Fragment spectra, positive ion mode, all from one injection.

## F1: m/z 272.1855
58.0655; 100 = C3H8N+ | 81.0693; 14 = C6H9+ (loss of C8H17NO4) | 84.0796; 7 = C5H10N+ (loss of C9H16O4) | 95.0820; 2 | 115.0356; 7 | 123.1141; 20 | 140.1434; 6 = C9H18N+ (loss of C5H8O4) | 272.1855; 74 = precursor
Assignment: Ion C14H26NO4+, likely [M+H]+ of C14H25NO4; structure open. Eluted at 504 s.
Possible structures for C14H25NO4 [M+H]+ (probability): COC(=O)CCC(=O)OC1CC(C)(C)NC(C)(C)C1: 0.25 | CC1(C)CC(OC(=O)CCCC(=O)O)CC(C)(C)N1: 0.23 | CC(CC(=O)OC1CC(C)(C)NC(C)(C)C1)C(=O)O: 0.04 | not listed: 0.48

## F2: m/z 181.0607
92.0467; 3 | 104.0077; 2 | 122.0209; 16 | 140.0342; 100 = C6H6NO3+ (loss of C2H3N) | 163.0501; 2 | 167.0451; 36 = C7H7N2O3+ (loss of CH2) | 181.0607; 42 = precursor
Assignment: Composition C8H9N2O3+; not identified further. Eluted at 514 s.

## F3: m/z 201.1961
69.0700; 4 | 71.0857; 14 = C5H11+ (loss of C6H14N2O) | 86.0951; 100 = C5H12N+ (loss of C6H13NO) | 99.0760; 10 | 103.1176; 7 | 116.1036; 3 | 128.1052; 3 | 155.9745; 2 | 177.9563; 2 | 184.1696; 31 = C11H22NO+ (loss of NH3) | 201.1961; 83 = precursor
Assignment: Composition C11H25N2O+; not identified further. Another ion of the same compound would help confirm this. Eluted at 515 s.

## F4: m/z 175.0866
58.0291; 3 = C2H4NO+ (loss of C8H7N) | 87.0421; 1 | 91.0516; 1 | 105.0653; 2 | 117.0538; 2 | 118.0616; 19 | 132.0798; 7 = C9H10N+ (loss of HNCO) | 143.0604; 29 = C9H7N2+ (loss of CH4O) | 144.0444; 5 = C9H6NO+ (loss of CH5N) | 158.0602; 1 | 160.0631; 7 = C9H8N2O+• | 175.0866; 100 = precursor
Assignment: Ion C10H11N2O+, likely [M+H]+ of C10H10N2O; structure open. Eluted at 520 s.

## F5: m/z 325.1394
57.0338; 3 | 69.0337; 12 = C4H5O+ | 71.0493; 5 = C4H7O+ | 81.0329; 15 = C5H5O+ | 99.0397; 6 | 117.0511; 3 | 147.0916; 4 = C9H11N2+ (loss of C6H10O6) | 173.0709; 6 = C10H9N2O+ (loss of C5H12O5) | 175.0866; 6 = C10H11N2O+ (loss of C5H10O5) | 184.0733; 3 | 191.0814; 100 = C10H11N2O2+ (loss of C5H10O4) | 289.1180; 2 | 307.1287; 36 | 325.1389; 19 = precursor
Assignment: Quinoxalinedione + 2Methyl +, Cc1cc2[nH]c(=O)c(=O)n(CC(O)C(O)C(O)CO)c2cc1C or a close isomer (C15H20N2O6, [M+H]+). Likely class: Diazanaphthalenes. Eluted at 524 s.
Possible structures for C15H20N2O6 [M+H]+ (probability): Quinoxalinedione + 2Methyl +, Cc1cc2[nH]c(=O)c(=O)n(CC(O)C(O)C(O)CO)c2cc1C: 0.42 | not listed: 0.58

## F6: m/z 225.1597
122.0812; 2 | 165.1386; 93 = C10H17N2+ (loss of C2H4O2) | 179.1542; 4 | 207.1491; 42 = C12H19N2O+ (loss of H2O) | 225.1596; 100 = precursor
Assignment: Ion C12H21N2O2+, likely [M+H]+ of C12H20N2O2; structure open. Eluted at 530 s.

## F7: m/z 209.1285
70.0653; 24 = C4H8N+ (loss of C7H9NO2) | 72.0809; 5 = C4H10N+ (loss of C7H7NO2) | 84.0795; 2 | 96.0408; 2 | 98.0557; 2 | 108.0396; 49 | 149.1073; 9 = C9H13N2+ (loss of C2H4O2) | 150.0913; 100 = C9H12NO+ (loss of C2H5NO) | 167.1178; 53 = C9H15N2O+ (loss of C2H2O) | 181.1334; 5 = C10H17N2O+ (loss of CO) | 209.1283; 36 = precursor
Assignment: Composition C11H17N2O2+; not identified further. Eluted at 530 s.

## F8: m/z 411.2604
56.0498; 14 = C3H6N+ | 70.0653; 99 = C4H8N+ | 72.0809; 6 = C4H10N+ | 86.0951; 9 = C5H12N+ | 98.0921; 13 | 112.1079; 10 | 141.1386; 6 = C8H17N2+ | 153.1022; 43 = C8H13N2O+ | 169.1335; 27 = C9H17N2O+ | 181.0970; 12 = C9H13N2O2+ | 184.0732; 8 | 197.1284; 36 = C10H17N2O2+ | 215.1390; 100 = C10H19N2O3+ (loss of C10H16N2O2) | 298.1761; 40 = C16H26O5+•
Assignment: Ion C20H35N4O5+, likely [M+H]+ of C20H34N4O5; structure open. Likely class: Polypeptides. Eluted at 534 s.

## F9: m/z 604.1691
81.0329; 5 = C5H5O+ | 92.0468; 7 | 106.0241; 15 | 109.0244; 4 | 120.0417; 100 | 124.0375; 20 | 166.0499; 16 = C8H8NO3+ | 228.0654; 4 | 257.1283; 3 | 330.0372; 9 | 348.0479; 3 | 369.1080; 13 = C17H22O7P+ | 467.0849; 5 = C26H15N2O7+ (loss of CH16NO4P) | 506.1919; 10
Assignment: Ion C27H31N3O11P+, likely [M+H]+ of C27H30N3O11P; structure open. Eluted at 537 s.
Possible structures for C27H30N3O11P [M+H]+ (probability): NCCc1ccc(OC2OC(COC(=O)c3ccccc3N)C(O)C(OP(=O)(O)O)C2OC(=O)c2cccnc2)cc1: 0.09 | NCCc1ccc(OC2OC(COC(=O)c3cccnc3)C(O)C(OP(=O)(O)O)C2OC(=O)c2ccccc2N)cc1 (in silico): 0.05 | not listed: 0.86

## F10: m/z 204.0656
60.0447; 3 | 84.0432; 3 | 126.0531; 4 | 162.0549; 100 = C9H8NO2+ (loss of C2H2O) | 190.0498; 19 = C10H8NO3+ (loss of CH2) | 204.0655; 68 = precursor
Assignment: Ion C11H10NO3+, likely [M+H]+ of C11H9NO3; structure open. Eluted at 558 s.
Possible structures for C11H9NO3 [M+H]+ (probability): methyl 4-oxo-1H-quinoline-2-carboxylate, COC(=O)c1cc(=O)c2ccccc2[nH]1: 0.17 | not listed: 0.83

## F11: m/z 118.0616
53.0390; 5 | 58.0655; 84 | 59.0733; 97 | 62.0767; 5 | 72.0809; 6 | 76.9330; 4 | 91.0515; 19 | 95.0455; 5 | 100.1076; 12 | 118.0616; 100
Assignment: No confident match or formula. Eluted at 568 s.

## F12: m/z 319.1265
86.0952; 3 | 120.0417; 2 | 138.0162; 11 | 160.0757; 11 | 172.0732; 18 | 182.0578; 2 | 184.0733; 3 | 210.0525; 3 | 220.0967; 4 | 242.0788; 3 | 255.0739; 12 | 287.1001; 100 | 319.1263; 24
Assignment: Unknown. Eluted at 574 s.

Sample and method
Source: Caenorhabditis elegans
Mass spectrometer: Q Exactive HF
Preparation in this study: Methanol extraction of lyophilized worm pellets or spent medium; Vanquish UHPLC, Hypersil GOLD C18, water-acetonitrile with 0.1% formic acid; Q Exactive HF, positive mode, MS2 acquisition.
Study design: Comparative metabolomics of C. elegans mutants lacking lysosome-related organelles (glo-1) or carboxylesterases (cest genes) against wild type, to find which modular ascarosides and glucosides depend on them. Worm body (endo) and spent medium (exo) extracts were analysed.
Genotype: cest-33 mutant
Material: worm body (endo-metabolome)
Method: positive ion mode
Title: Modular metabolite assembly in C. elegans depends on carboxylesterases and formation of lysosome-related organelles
